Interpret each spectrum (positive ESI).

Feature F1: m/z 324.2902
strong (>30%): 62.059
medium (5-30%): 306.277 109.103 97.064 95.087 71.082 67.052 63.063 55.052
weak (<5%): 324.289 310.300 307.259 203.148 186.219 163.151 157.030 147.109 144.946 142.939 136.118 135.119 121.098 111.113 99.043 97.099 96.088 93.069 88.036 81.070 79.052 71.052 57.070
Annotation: Level 3: NAE 18:2 | C20H37NO2 | [M+H]+. RT = 15.8 min.
Assigned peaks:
- 324.289 precursor
- 306.277 C20H36NO+ loss of H2O
- 62.059 C2H8NO+
- 57.070 C4H9+

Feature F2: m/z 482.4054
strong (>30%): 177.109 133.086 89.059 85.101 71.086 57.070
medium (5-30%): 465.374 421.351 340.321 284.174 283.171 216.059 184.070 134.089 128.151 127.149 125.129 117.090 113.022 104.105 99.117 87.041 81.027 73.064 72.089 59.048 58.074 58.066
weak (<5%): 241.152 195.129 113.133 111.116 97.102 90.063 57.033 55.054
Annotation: C25H56NO7+; most likely C25H52O7 as [M+NH4]+. No structure assigned. Likely class: Organooxygen compounds. Confidence 0.96. RT = 15.9 min.
Assigned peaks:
- 421.351 C23H49O6+ loss of C2H7NO
- 127.149 C9H19+
- 113.022 C5H5O3+
- 99.117 C7H15+
- 85.101 C6H13+
- 73.064 C4H9O+
- 71.086 C5H11+
- 59.048 C3H7O+
- 57.070 C4H9+
- 57.033 C3H5O+
- 55.054 C4H7+
Ranked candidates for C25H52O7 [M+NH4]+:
- CCCCCCCCCCCCCOCCOCCOCCOCCOCCOCCO 0.30
- CC(C)CCCCCCCCCCOCCOCCOCCOCCOCCOCCO 0.11
- none of these 0.59

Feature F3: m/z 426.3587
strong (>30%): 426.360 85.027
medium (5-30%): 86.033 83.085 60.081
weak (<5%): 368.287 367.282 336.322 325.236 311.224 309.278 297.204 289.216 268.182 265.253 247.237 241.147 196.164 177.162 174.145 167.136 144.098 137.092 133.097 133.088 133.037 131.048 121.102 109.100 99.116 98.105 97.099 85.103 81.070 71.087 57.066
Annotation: [M+H]+ of CAR 18:1, C25H47NO4 (rule-based lipid annotation). RT = 16.1 min.
Assigned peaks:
- 426.360 precursor
- 83.085 C6H11+
- 60.081 C3H10N+

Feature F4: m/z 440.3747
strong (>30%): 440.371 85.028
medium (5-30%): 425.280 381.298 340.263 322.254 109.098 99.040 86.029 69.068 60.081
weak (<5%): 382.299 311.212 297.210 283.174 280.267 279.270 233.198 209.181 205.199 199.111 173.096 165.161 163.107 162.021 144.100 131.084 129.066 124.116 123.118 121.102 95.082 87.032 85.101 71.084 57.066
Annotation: Level 3: CAR 19:1 | C26H49NO4 | [M+H]+. RT = 16.2 min.
Assigned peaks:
- 440.371 precursor
- 381.298 C23H41O4+ loss of C3H9N
- 199.111 C14H15O+
- 85.028 C4H5O2+
- 60.081 C3H10N+

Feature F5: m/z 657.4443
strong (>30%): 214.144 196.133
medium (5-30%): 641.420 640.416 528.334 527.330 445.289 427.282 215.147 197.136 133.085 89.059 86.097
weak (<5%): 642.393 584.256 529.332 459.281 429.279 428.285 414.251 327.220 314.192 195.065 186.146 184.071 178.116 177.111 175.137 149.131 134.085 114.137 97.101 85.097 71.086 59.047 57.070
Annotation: C33H61N4O9+; most likely C33H57N3O9 as [M+NH4]+. No structure assigned. Confidence 0.98. RT = 16.2 min.
Assigned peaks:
- 640.416 C33H58N3O9+ loss of NH3
- 445.289 C22H41N2O7+
- 214.144 C11H20NO3+
- 196.133 C11H18NO2+
- 86.097 C5H12N+
- 57.070 C4H9+
Ranked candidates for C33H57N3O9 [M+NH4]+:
- Enniatin B, CC(C)C1OC(=O)C(C(C)C)N(C)C(=O)C(C(C)C)OC(=O)C(C(C)C)N(C)C(=O)C(C(C)C)OC(=O)C(C(C)C)N(C)C1=O 0.30
- CCCC1OC(=O)C(C(C)C)N(C)C(=O)C(CCC)OC(=O)C(C(C)C)N(C)C(=O)C(CCC)OC(=O)C(C(C)C)N(C)C1=O 0.07
- none of these 0.63

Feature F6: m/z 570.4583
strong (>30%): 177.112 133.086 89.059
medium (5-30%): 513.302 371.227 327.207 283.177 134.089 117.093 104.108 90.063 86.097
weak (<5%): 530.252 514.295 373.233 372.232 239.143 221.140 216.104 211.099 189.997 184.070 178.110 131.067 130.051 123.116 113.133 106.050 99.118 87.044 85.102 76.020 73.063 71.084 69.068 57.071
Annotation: C29H64NO9+; most likely C29H60O9 as [M+NH4]+. No structure assigned. Likely class: Organooxygen compounds. Confidence 0.93. RT = 16.5 min.
Assigned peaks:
- 371.227 C16H35O9+
- 177.112 C8H17O4+
- 133.086 C6H13O3+
- 113.133 C8H17+
- 89.059 C4H9O2+
- 85.102 C6H13+
Ranked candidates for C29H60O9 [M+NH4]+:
- CCCCCCCCCCCC(C)OCCOCCOCCOCCOCCOCCOCCOCCO 0.26
- CCCCCCCCCCCCCOCCOCCOCCOCCOCCOCCOCCOCCO 0.14
- CCCCCCCCCCC(CC)OCCOCCOCCOCCOCCOCCOCCOCCO (in silico) 0.04
- CCCCCCC(CCCCCC)OCCOCCOCCOCCOCCOCCOCCOCCO (in silico) 0.03
- none of these 0.53

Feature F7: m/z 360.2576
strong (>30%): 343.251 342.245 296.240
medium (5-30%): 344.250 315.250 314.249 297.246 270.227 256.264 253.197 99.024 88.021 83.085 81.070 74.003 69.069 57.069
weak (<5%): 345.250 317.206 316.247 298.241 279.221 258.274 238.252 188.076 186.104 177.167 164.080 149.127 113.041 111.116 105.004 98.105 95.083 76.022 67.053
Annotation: C19H38NO3S+; most likely C19H37NO3S as [M+H]+. No structure assigned. Likely class: Carboxylic acids and derivatives. Confidence 0.96. RT = 16.8 min.
Assigned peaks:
- 342.245 C19H36NO2S+ loss of H2O
- 296.240 C18H34NS+ loss of CH2O2 + H2O
- 256.264 C16H34NO+
- 253.197 C16H29S+
- 113.041 C6H9S+
- 111.116 C8H15+
- 88.021 C3H6NS+
- 83.085 C6H11+
- 81.070 C6H9+
- 76.022 C2H6NS+
- 69.069 C5H9+
Ranked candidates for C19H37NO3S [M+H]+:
- CCCCCCCCCCCCCCC(O)C1NC(C(=O)O)CS1 (in silico) 0.17
- none of these 0.83

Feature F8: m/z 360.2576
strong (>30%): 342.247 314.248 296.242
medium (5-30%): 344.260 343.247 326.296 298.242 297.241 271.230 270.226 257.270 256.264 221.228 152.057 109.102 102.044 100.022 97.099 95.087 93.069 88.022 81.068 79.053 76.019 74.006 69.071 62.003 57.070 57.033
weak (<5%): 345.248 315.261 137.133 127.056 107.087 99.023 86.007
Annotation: C19H38NO3S+; most likely C19H37NO3S as [M+H]+. No structure assigned. Likely class: Carboxylic acids and derivatives. Confidence 0.94. RT = 17.3 min.
Assigned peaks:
- 342.247 C19H36NO2S+ loss of H2O
- 297.241 C18H33O3+ loss of CH5NS
- 271.230 C19H29N+•
- 270.226 C16H32NS+ loss of C3H6O3
- 256.264 C16H34NO+
- 137.133 C10H17+
- 109.102 C8H13+
- 100.022 C4H6NS+
- 93.069 C7H9+
- 88.022 C3H6NS+
- 74.006 C2H4NS+
- 69.071 C5H9+
- 62.003 C4N+
- 57.070 C4H9+
- 57.033 C3H5O+
Ranked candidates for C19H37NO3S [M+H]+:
- CCCCCCCCCCCCCCC(O)C1NC(C(=O)O)CS1 (in silico) 0.17
- none of these 0.83

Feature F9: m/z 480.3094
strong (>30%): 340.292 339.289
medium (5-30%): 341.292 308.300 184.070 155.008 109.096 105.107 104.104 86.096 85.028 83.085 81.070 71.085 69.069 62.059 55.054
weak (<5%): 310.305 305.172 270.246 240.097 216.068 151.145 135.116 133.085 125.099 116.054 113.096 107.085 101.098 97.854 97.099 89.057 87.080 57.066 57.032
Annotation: Composition C23H47NO7P+; not identified further. Likely class: Glycerophospholipids. Confidence 1.00. RT = 17.3 min.
Assigned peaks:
- 339.289 C21H39O3+
- 86.096 C5H12N+
- 85.028 C4H5O2+
- 83.085 C6H11+
- 81.070 C6H9+
- 71.085 C5H11+
- 69.069 C5H9+
- 62.059 C2H8NO+
- 55.054 C4H7+

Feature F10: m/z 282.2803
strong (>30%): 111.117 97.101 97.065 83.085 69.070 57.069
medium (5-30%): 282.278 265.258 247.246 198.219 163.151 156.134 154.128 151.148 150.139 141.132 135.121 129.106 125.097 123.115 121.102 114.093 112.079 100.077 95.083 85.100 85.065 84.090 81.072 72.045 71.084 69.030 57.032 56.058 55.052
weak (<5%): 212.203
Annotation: Composition C18H36NO+; not identified further. Confidence 1.00. RT = 17.5 min.
Assigned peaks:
- 282.278 precursor
- 151.148 C11H19+
- 111.117 C8H15+
- 97.101 C7H13+
- 97.065 C6H9O+
- 85.100 C6H13+
- 85.065 C5H9O+
- 83.085 C6H11+
- 72.045 C3H6NO+
- 69.070 C5H9+
- 57.069 C4H9+

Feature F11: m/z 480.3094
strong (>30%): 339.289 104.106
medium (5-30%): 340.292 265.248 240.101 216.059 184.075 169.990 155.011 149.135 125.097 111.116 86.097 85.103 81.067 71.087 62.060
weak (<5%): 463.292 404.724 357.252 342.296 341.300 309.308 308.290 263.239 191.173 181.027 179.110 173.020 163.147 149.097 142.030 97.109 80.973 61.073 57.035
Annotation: Precursor ion composition C23H47NO7P+; no structure assigned. RT = 18.3 min.
Assigned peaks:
- 339.289 C21H39O3+
- 184.075 C12H10NO+
- 173.020 C3H10O6P+
- 155.011 C3H8O5P+
- 111.116 C8H15+
- 104.106 C5H14NO+
- 86.097 C5H12N+
- 80.973 H2O3P+
- 62.060 C2H8NO+

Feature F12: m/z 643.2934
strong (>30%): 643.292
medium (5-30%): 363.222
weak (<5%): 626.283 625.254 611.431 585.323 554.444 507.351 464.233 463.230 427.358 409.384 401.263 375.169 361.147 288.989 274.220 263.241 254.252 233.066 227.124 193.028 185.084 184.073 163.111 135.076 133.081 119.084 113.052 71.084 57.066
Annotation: Unassigned. RT = 19.5 min

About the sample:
Sample origin: Homo sapiens
Acquired on: 6545 Q-TOF LC/MS
Strain: A549
Material: lung cancer cell lysate
Data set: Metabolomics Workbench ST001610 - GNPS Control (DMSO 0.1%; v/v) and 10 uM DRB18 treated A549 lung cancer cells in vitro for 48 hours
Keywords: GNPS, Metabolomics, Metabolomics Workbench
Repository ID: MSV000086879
